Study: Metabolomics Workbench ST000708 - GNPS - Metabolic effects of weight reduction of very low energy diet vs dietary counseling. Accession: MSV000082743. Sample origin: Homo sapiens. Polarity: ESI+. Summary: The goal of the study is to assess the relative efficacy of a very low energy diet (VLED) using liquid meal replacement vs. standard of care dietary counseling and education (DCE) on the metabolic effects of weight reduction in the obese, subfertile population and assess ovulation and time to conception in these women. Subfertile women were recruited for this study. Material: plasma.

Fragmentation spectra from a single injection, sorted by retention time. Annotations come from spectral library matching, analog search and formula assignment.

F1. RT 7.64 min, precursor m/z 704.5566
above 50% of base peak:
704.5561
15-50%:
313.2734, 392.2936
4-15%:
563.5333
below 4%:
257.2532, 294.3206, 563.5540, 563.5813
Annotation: Tentative: PE O-34:1 (C39H78NO7P, [M+H]+). Only the total of carbons and double bonds is known.
Fragment ions: 313.2734 C19H37O3+; 392.2936 C20H43NO4P+; 704.5561 precursor

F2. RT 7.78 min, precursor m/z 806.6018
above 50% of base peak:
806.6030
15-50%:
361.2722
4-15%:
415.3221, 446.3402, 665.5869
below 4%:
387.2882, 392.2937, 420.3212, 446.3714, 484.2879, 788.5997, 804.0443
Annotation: C47H85NO7P+; most likely C47H84NO7P as [M+H]+. No structure assigned. Likely class: Glycerophospholipids. Confidence 0.98.
Fragment ions: 361.2722 C23H37O3+; 387.2882 C25H39O3+; 420.3212 C22H47NO4P+; 446.3402 C24H49NO4P+; 665.5869 C45H77O3+; 806.6030 precursor

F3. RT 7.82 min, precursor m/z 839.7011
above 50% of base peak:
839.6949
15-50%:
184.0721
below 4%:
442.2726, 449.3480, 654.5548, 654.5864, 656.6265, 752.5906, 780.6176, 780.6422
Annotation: The ion is C47H97N2NaO6P+. Likely class: Sphingolipids. Confidence 0.93.
Fragment ions: 752.5906 C42H84NNaO6P+ (C5H13N lost); 839.6949 precursor
